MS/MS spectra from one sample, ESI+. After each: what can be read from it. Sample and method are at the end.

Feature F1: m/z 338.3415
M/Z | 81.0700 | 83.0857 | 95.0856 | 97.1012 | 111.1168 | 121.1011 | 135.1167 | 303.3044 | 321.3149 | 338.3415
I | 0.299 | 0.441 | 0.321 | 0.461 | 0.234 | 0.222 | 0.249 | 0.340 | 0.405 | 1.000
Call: Ion formula C22H44NO+; adduct and structure open. Class: Fatty Acyls. Estimated probability 1.00. Observed at 20.5 min.
Peak formulas, by exact mass: 81.0700 = C6H9+; 83.0857 = C6H11+; 95.0856 = C7H11+; 97.1012 = C7H13+; 111.1168 = C8H15+; 121.1011 = C9H13+; 135.1167 = C10H15+; 303.3044 = C22H39+ (H2O + NH3 lost); 321.3149 = C22H41O+ (NH3 lost); 338.3415 = precursor

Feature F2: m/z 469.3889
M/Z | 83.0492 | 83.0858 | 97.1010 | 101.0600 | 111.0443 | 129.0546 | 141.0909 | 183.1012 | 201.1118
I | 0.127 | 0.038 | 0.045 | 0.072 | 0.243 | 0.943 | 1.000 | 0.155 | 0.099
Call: Best formula C28H52O5 as [M+H]+; not identified further. Observed at 20.5 min.
Peak formulas, by exact mass: 83.0492 = C5H7O+; 97.1010 = C7H13+; 101.0600 = C5H9O2+; 111.0443 = C6H7O2+; 129.0546 = C6H9O3+; 141.0909 = C8H13O2+; 183.1012 = C10H15O3+; 201.1118 = C10H17O4+

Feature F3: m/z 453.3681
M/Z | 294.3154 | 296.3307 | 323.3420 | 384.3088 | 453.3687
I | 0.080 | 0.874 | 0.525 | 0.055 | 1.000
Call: Tentative composition C26H49N2O4+. Estimated probability 0.58. Observed at 20.7 min.
Peak formulas, by exact mass: 294.3154 = C20H40N+ (C6H9NO4 lost); 296.3307 = C20H42N+ (C6H7NO4 lost); 323.3420 = C21H43N2+ (C5H6O4 lost); 384.3088 = C22H42NO4+ (C4H7N lost); 453.3687 = precursor

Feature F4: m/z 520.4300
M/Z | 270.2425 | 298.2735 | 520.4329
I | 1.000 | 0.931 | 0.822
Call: Not annotated. Observed at 20.9 min.

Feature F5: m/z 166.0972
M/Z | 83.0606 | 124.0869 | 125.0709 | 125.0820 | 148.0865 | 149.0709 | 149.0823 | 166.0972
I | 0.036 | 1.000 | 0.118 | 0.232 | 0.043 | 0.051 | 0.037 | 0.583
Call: Likely formula C8H11N3O ([M+H]+, ion C8H12N3O+). Estimated probability 0.88. Observed at 21.5 min.
Chance of each structure for C8H11N3O [M+H]+: N-(2,5-dimethylpyrimidin-4-yl)acetamide, CC(=O)Nc1nc(C)ncc1C (in silico), p=9%; CC(=O)Nc1cnc(C)nc1C (in silico), p=4%; CC(=O)Nc1nc(C)cnc1C (in silico), p=4%; other, p=83%
Peak formulas, by exact mass: 124.0869 = C6H10N3+ (C2H2O lost); 125.0709 = C6H9N2O+ (C2H3N lost); 148.0865 = C8H10N3+ (H2O lost); 149.0709 = C8H9N2O+ (NH3 lost); 166.0972 = precursor

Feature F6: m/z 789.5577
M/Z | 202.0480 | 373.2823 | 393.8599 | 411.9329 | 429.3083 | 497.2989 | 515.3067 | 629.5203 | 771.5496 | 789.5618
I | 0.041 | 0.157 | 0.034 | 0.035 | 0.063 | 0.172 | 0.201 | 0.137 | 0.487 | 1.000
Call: No annotation. Observed at 21.7 min.

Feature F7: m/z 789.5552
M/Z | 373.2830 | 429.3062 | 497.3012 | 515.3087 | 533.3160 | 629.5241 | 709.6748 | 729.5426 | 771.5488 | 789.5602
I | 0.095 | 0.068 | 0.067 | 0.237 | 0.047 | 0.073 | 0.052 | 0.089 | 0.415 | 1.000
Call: No confident match or formula. Observed at 21.8 min.

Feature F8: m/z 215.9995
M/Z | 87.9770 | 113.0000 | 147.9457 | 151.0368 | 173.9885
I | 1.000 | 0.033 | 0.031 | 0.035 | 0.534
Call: Unknown. Observed at 21.9 min.

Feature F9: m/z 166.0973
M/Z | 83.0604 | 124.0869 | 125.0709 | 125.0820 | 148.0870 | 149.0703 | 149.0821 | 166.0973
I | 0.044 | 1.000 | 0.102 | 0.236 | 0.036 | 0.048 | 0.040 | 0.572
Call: Likely formula C8H11N3O ([M+H]+, ion C8H12N3O+). Estimated probability 0.88. Observed at 22.0 min.
Chance of each structure for C8H11N3O [M+H]+: N-(2,5-dimethylpyrimidin-4-yl)acetamide, CC(=O)Nc1nc(C)ncc1C (in silico), p=9%; CC(=O)Nc1cnc(C)nc1C (in silico), p=4%; CC(=O)Nc1nc(C)cnc1C (in silico), p=4%; other, p=83%
Peak formulas, by exact mass: 83.0604 = C4H7N2+ (C4H5NO lost); 124.0869 = C6H10N3+ (C2H2O lost); 125.0709 = C6H9N2O+ (C2H3N lost); 149.0703 = C8H9N2O+ (NH3 lost); 166.0973 = precursor

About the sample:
Source: Serratia plymuthica
Instrument: Q-Exactive
Preparation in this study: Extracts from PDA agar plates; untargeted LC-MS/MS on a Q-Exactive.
Medium: PDA agar
Treatment: monoculture
Title: Fusarium - Serratia Interaction
